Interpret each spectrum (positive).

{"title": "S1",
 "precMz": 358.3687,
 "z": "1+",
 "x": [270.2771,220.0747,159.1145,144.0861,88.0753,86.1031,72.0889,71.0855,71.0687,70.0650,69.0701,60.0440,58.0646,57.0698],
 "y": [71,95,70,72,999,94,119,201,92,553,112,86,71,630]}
Composition C22H48NO2+; not identified further. Eluted at 240 s.
Peak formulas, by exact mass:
- 71.0855: C5H11+
- 69.0701: C5H9+
- 57.0698: C4H9+

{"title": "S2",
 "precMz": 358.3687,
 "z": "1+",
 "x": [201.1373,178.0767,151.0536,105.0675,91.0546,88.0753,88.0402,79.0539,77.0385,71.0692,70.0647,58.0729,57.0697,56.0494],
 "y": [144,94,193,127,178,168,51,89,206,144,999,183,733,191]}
Composition C22H48NO2+; not identified further. Eluted at 241 s.
Peak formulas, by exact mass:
- 79.0539: C6H7+
- 57.0697: C4H9+

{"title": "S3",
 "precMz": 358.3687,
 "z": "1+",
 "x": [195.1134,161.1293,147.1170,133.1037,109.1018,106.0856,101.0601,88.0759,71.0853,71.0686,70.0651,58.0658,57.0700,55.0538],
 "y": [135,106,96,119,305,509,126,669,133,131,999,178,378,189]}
Composition C22H48NO2+; not identified further. Eluted at 245 s.
Peak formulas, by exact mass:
- 109.1018: C8H13+
- 101.0601: C5H9O2+
- 71.0853: C5H11+
- 57.0700: C4H9+
- 55.0538: C4H7+

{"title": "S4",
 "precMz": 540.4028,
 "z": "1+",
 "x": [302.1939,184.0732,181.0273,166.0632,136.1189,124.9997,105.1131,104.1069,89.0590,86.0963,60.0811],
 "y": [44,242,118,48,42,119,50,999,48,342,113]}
C27H59NO7P+; most likely C27H58NO7P as [M+H]+. No structure assigned. Eluted at 246 s.
Chance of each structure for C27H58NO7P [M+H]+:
- CCCCCCCCCCCCCCCCC(COCC(O)COP(=O)([O-])OCC[N+](C)(C)C)OC (in silico) 12%
- CCCCCCCCCCCCCCCCCC(O)COCC(O)COP(=O)([O-])OCC[N+](C)(C)C (in silico) 4%
- other 84%
Peak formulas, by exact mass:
- 166.0632: C5H13NO3P+
- 124.9997: C2H6O4P+
- 104.1069: C5H14NO+
- 86.0963: C5H12N+
- 60.0811: C3H10N+

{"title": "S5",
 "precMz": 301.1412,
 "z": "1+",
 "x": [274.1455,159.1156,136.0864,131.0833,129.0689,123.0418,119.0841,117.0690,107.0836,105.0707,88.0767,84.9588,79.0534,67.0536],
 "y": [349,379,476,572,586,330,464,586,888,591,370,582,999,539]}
Composition C16H22NaO4+; not identified further. Eluted at 247 s.
Peak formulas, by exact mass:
- 129.0689: C10H9+ loss of C6H13NaO4
- 123.0418: C5H8NaO2+ loss of C11H14O2
- 117.0690: C9H9+ loss of C7H13NaO4
- 105.0707: C8H9+ loss of C8H13NaO4
- 79.0534: C6H7+
- 67.0536: C5H7+

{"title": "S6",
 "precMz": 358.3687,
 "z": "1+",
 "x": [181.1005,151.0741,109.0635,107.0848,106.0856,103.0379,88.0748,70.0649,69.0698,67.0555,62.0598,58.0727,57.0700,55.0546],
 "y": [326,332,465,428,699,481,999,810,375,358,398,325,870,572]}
Composition C22H48NO2+; not identified further. Eluted at 247 s.
Peak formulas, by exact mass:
- 107.0848: C8H11+
- 106.0856: C4H12NO2+
- 88.0748: C4H10NO+
- 70.0649: C4H8N+
- 69.0698: C5H9+
- 62.0598: C2H8NO+
- 57.0700: C4H9+
- 55.0546: C4H7+

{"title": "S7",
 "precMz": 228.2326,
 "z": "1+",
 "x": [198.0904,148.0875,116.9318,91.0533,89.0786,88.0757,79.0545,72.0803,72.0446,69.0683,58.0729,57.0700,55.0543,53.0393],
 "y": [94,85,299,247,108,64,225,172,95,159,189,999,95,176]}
Composition C14H30NO+; not identified further. Eluted at 249 s.
Chance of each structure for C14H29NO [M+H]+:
- Tetradecanamide, CCCCCCCCCCCCCC(N)=O 43%
- NN-Dimethyllauramide, CCCCCCCCCCCC(=O)N(C)C 4%
- CC(=O)NCCCCCCCCCC(C)C (in silico) 4%
- other 49%
Peak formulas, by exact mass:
- 88.0757: C4H10NO+ loss of C10H20
- 79.0545: C6H7+ loss of C8H23NO
- 72.0803: C4H10N+ loss of C10H20O
- 72.0446: C3H6NO+ loss of C11H24
- 57.0700: C4H9+ loss of C10H21NO
- 55.0543: C4H7+ loss of C10H23NO
- 53.0393: C4H5+ loss of C10H25NO

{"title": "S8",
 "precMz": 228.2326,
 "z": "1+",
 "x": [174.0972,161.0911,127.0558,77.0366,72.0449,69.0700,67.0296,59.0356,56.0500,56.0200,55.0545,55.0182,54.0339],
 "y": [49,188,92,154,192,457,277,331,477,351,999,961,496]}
Composition C14H30NO+; not identified further. Eluted at 249 s.
Peak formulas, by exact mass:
- 72.0449: C3H6NO+ loss of C11H24
- 69.0700: C5H9+ loss of C9H21NO
- 56.0500: C3H6N+ loss of C11H24O
- 55.0545: C4H7+ loss of C10H23NO
- 55.0182: C3H3O+ loss of C11H27N
- 54.0339: C3H4N+ loss of C11H26O

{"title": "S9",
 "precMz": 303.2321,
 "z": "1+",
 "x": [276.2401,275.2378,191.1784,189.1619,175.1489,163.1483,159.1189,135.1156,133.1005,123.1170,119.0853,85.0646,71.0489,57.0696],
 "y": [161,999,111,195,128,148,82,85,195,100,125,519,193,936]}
Composition C20H31O2+; not identified further. Eluted at 255 s.
Peak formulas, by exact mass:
- 275.2378: C19H31O+ loss of CO
- 191.1784: C14H23+ loss of C6H8O2
- 175.1489: C13H19+ loss of C7H12O2
- 163.1483: C12H19+ loss of C8H12O2
- 133.1005: C10H13+ loss of C10H18O2
- 123.1170: C9H15+ loss of C11H16O2
- 119.0853: C9H11+ loss of C11H20O2
- 85.0646: C5H9O+
- 71.0489: C4H7O+
- 57.0696: C4H9+

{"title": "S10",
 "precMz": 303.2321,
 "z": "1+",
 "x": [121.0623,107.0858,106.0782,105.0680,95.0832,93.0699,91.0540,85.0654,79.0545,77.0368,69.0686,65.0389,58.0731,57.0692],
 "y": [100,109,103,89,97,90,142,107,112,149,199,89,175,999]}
Composition C20H31O2+; not identified further. Eluted at 255 s.
Peak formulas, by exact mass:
- 107.0858: C8H11+ loss of C12H20O2
- 106.0782: C8H10+•
- 93.0699: C7H9+
- 91.0540: C7H7+
- 85.0654: C5H9O+
- 79.0545: C6H7+
- 65.0389: C5H5+
- 57.0692: C4H9+

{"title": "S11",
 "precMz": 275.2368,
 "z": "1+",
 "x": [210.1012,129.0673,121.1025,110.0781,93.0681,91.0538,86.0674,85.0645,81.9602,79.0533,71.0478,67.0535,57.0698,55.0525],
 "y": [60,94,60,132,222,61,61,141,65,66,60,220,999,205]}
Composition C19H31O+; not identified further. Eluted at 255 s.
Peak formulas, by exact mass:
- 91.0538: C7H7+ loss of C12H24O
- 85.0645: C5H9O+ loss of C14H22
- 79.0533: C6H7+ loss of C13H24O
- 67.0535: C5H7+
- 57.0698: C4H9+

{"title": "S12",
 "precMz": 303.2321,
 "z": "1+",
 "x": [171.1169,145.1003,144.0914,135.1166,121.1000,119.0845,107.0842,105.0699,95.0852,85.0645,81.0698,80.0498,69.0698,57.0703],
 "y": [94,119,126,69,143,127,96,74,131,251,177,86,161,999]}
Composition C20H31O2+; not identified further. Eluted at 256 s.
Peak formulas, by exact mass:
- 171.1169: C13H15+ loss of C7H16O2
- 145.1003: C11H13+ loss of C9H18O2
- 135.1166: C10H15+ loss of C10H16O2
- 119.0845: C9H11+ loss of C11H20O2
- 105.0699: C8H9+ loss of C12H22O2
- 95.0852: C7H11+
- 85.0645: C5H9O+
- 81.0698: C6H9+
- 69.0698: C5H9+
- 57.0703: C4H9+

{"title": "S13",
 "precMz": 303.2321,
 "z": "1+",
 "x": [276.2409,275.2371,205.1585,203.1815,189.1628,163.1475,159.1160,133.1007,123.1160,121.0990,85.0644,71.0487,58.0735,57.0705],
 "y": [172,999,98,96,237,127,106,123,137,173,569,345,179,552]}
Composition C20H31O2+; not identified further. Eluted at 257 s.
Peak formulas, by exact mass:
- 275.2371: C19H31O+ loss of CO
- 205.1585: C14H21O+ loss of C6H10O
- 189.1628: C14H21+ loss of C6H10O2
- 163.1475: C12H19+ loss of C8H12O2
- 159.1160: C12H15+ loss of C8H16O2
- 133.1007: C10H13+ loss of C10H18O2
- 123.1160: C9H15+ loss of C11H16O2
- 85.0644: C5H9O+
- 71.0487: C4H7O+
- 57.0705: C4H9+

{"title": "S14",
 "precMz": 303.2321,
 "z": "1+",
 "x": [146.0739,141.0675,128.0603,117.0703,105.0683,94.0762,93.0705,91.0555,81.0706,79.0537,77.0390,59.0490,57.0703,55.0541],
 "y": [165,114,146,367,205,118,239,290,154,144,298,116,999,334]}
Composition C20H31O2+; not identified further. Eluted at 257 s.
Peak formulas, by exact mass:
- 117.0703: C9H9+ loss of C11H22O2
- 93.0705: C7H9+
- 81.0706: C6H9+
- 79.0537: C6H7+
- 77.0390: C6H5+
- 59.0490: C3H7O+
- 57.0703: C4H9+
- 55.0541: C4H7+

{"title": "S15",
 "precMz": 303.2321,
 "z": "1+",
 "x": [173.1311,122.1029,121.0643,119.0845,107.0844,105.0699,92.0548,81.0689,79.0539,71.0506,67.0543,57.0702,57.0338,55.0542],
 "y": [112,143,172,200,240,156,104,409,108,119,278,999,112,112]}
Composition C20H31O2+; not identified further. Eluted at 258 s.
Peak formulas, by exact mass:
- 121.0643: C8H9O+ loss of C12H22O
- 119.0845: C9H11+ loss of C11H20O2
- 105.0699: C8H9+ loss of C12H22O2
- 81.0689: C6H9+
- 79.0539: C6H7+
- 67.0543: C5H7+
- 57.0702: C4H9+
- 57.0338: C3H5O+
- 55.0542: C4H7+

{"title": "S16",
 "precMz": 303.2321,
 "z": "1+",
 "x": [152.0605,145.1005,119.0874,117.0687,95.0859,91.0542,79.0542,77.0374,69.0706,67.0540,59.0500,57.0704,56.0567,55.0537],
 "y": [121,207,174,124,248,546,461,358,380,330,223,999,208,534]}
Composition C20H31O2+; not identified further. Eluted at 258 s.
Peak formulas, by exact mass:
- 145.1005: C11H13+ loss of C9H18O2
- 95.0859: C7H11+
- 91.0542: C7H7+
- 79.0542: C6H7+
- 69.0706: C5H9+
- 67.0540: C5H7+
- 59.0500: C3H7O+
- 57.0704: C4H9+
- 55.0537: C4H7+

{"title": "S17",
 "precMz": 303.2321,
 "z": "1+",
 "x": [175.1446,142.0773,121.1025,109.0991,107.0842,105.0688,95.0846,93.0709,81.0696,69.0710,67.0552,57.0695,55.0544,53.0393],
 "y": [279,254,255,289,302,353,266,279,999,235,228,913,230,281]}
Composition C20H31O2+; not identified further. Eluted at 260 s.
Peak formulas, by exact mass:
- 142.0773: C11H10+•
- 105.0688: C8H9+ loss of C12H22O2
- 95.0846: C7H11+
- 81.0696: C6H9+
- 67.0552: C5H7+
- 57.0695: C4H9+
- 55.0544: C4H7+
- 53.0393: C4H5+

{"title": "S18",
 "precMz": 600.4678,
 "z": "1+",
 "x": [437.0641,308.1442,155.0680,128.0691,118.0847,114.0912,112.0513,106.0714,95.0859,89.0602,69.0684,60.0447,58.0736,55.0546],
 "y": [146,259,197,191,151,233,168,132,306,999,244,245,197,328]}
Composition C30H66NO10+; not identified further. Class: Organooxygen compounds. Eluted at 262 s.
Peak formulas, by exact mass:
- 95.0859: C7H11+
- 89.0602: C4H9O2+
- 55.0546: C4H7+

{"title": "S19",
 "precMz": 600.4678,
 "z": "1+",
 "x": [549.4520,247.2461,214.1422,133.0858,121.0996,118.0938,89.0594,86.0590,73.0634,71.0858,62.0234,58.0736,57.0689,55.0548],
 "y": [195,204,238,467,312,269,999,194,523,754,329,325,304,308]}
Composition C30H66NO10+; not identified further. Eluted at 263 s.
Peak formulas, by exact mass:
- 133.0858: C6H13O3+
- 89.0594: C4H9O2+
- 71.0858: C5H11+
- 57.0689: C4H9+
- 55.0548: C4H7+

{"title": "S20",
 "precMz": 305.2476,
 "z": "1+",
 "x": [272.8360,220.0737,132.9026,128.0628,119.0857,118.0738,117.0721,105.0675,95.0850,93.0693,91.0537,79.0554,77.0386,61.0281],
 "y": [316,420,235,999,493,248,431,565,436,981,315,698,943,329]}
Composition C20H33O2+; not identified further. Eluted at 265 s.
Chance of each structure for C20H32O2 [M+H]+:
- Drostanolone, CC1CC2(C)C(CCC3C4CCC(O)C4(C)CCC32)CC1=O 18%
- mestanolone, CC12CCC(=O)CC1CCC1C2CCC2(C)C1CCC2(C)O 5%
- other 77%
Peak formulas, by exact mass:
- 128.0628: C10H8+•
- 119.0857: C9H11+ loss of C11H22O2
- 95.0850: C7H11+
- 93.0693: C7H9+
- 91.0537: C7H7+
- 77.0386: C6H5+
- 61.0281: C2H5O2+

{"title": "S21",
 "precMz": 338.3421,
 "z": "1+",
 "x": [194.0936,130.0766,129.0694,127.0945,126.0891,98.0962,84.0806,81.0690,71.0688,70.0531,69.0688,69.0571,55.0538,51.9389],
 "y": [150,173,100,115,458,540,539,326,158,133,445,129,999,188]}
Composition C22H44NO+; not identified further. Eluted at 274 s.
Peak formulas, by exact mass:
- 98.0962: C6H12N+
- 84.0806: C5H10N+
- 81.0690: C6H9+
- 55.0538: C4H7+

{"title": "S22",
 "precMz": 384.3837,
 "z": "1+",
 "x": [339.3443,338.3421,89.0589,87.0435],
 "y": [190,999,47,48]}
Composition C24H50NO2+; not identified further. Eluted at 276 s.
Peak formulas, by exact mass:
- 338.3421: C22H44NO+ loss of C2H6O
- 87.0435: C4H7O2+

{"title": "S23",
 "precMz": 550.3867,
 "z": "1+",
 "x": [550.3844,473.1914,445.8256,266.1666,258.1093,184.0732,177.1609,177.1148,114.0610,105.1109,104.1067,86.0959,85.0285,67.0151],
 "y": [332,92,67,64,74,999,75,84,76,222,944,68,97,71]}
Fragments are those of a lysophosphatidylcholine. Mass fits LPC 20:1, C28H56NO7P, as [M+H]+. Eluted at 277 s.
Peak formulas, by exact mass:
- 550.3844: precursor
- 258.1093: C8H21NO6P+
- 104.1067: C5H14NO+
- 86.0959: C5H12N+
- 85.0285: C4H5O2+

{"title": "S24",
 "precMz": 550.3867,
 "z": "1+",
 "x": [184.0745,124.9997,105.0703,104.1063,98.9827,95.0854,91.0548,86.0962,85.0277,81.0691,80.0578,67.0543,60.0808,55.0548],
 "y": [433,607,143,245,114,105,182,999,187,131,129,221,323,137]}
lysophosphatidylcholine; LPC 20:1; C28H56NO7P; [M+H]+. Eluted at 277 s.
Peak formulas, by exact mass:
- 124.9997: C2H6O4P+
- 105.0703: C8H9+
- 104.1063: C5H14NO+
- 95.0854: C7H11+
- 91.0548: C7H7+
- 86.0962: C5H12N+
- 85.0277: C4H5O2+
- 81.0691: C6H9+
- 67.0543: C5H7+
- 60.0808: C3H10N+
- 55.0548: C4H7+

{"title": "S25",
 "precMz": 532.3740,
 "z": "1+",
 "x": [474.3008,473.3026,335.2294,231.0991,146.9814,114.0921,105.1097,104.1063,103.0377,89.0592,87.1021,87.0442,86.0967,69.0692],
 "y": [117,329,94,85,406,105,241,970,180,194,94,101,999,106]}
C26H56NO6P, [M+Na]+: LPC O-18:0 or an isomer (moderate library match). Branching and the place of the chain on the backbone are not determined. Eluted at 278 s.
Peak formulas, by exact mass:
- 473.3026: C23H47NaO6P+ loss of C3H9N
- 146.9814: C2H5NaO4P+
- 114.0921: C6H12NO+
- 104.1063: C5H14NO+
- 86.0967: C5H12N+

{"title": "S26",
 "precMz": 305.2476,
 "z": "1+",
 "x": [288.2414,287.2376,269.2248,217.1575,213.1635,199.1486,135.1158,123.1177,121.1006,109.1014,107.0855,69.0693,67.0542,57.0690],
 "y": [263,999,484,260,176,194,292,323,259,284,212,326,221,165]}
Composition C20H33O2+; not identified further. Eluted at 279 s.
Peak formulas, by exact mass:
- 287.2376: C20H31O+ loss of H2O
- 269.2248: C20H29+ loss of 2 H2O
- 217.1575: C15H21O+ loss of C5H12O
- 135.1158: C10H15+ loss of C10H18O2
- 123.1177: C9H15+ loss of C11H18O2
- 121.1006: C9H13+ loss of C11H20O2
- 109.1014: C8H13+ loss of C12H20O2
- 107.0855: C8H11+ loss of C12H22O2
- 69.0693: C5H9+
- 67.0542: C5H7+
- 57.0690: C4H9+

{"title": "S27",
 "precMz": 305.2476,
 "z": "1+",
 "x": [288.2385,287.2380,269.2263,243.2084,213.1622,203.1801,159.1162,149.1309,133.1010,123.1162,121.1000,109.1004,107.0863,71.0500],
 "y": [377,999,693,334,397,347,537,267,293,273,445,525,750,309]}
Composition C20H33O2+; not identified further. Eluted at 281 s.
Chance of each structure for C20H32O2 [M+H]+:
- Drostanolone, CC1CC2(C)C(CCC3C4CCC(O)C4(C)CCC32)CC1=O 10%
- Methandriol, CC12CCC(O)CC1=CCC1C2CCC2(C)C1CCC2(C)O 6%
- other 84%
Peak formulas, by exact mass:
- 287.2380: C20H31O+ loss of H2O
- 269.2263: C20H29+ loss of 2 H2O
- 203.1801: C15H23+ loss of C5H10O2
- 159.1162: C12H15+ loss of C8H18O2
- 133.1010: C10H13+ loss of C10H20O2
- 123.1162: C9H15+ loss of C11H18O2
- 109.1004: C8H13+ loss of C12H20O2
- 107.0863: C8H11+ loss of C12H22O2
- 71.0500: C4H7O+

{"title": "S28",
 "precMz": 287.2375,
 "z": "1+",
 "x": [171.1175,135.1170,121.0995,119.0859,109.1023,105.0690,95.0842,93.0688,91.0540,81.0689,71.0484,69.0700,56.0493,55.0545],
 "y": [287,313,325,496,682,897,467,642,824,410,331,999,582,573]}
Composition C20H31O+; not identified further. Eluted at 282 s.
Peak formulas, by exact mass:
- 171.1175: C13H15+ loss of C7H16O
- 135.1170: C10H15+ loss of C10H16O
- 119.0859: C9H11+ loss of C11H20O
- 105.0690: C8H9+ loss of C12H22O
- 91.0540: C7H7+ loss of C13H24O
- 81.0689: C6H9+
- 71.0484: C4H7O+
- 69.0700: C5H9+
- 55.0545: C4H7+

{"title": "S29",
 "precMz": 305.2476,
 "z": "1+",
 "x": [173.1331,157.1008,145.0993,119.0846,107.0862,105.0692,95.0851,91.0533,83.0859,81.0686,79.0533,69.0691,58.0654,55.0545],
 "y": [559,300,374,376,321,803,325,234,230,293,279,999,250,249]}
Composition C20H33O2+; not identified further. Eluted at 283 s.
Peak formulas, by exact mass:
- 173.1331: C13H17+ loss of C7H16O2
- 157.1008: C12H13+ loss of C8H20O2
- 119.0846: C9H11+ loss of C11H22O2
- 107.0862: C8H11+ loss of C12H22O2
- 105.0692: C8H9+
- 95.0851: C7H11+
- 91.0533: C7H7+
- 83.0859: C6H11+
- 79.0533: C6H7+
- 69.0691: C5H9+
- 55.0545: C4H7+

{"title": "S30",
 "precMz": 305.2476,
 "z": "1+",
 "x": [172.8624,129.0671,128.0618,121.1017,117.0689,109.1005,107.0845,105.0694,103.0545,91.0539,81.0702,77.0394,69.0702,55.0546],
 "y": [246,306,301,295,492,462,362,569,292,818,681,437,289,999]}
Composition C20H33O2+; not identified further. Eluted at 283 s.
Chance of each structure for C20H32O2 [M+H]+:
- Drostanolone, CC1CC2(C)C(CCC3C4CCC(O)C4(C)CCC32)CC1=O 24%
- other 76%
Peak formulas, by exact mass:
- 128.0618: C10H8+•
- 121.1017: C9H13+ loss of C11H20O2
- 117.0689: C9H9+ loss of C11H24O2
- 109.1005: C8H13+ loss of C12H20O2
- 105.0694: C8H9+
- 103.0545: C8H7+
- 91.0539: C7H7+
- 81.0702: C6H9+
- 77.0394: C6H5+
- 69.0702: C5H9+
- 55.0546: C4H7+

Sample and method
Organism or sample type: Tunicata
Acquired on: 6545 Q-TOF LC/MS
Preparation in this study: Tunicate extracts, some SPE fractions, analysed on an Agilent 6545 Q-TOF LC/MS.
Method: Agilent 6545 Q-TOF LC/MS
Material: tunicate
Title: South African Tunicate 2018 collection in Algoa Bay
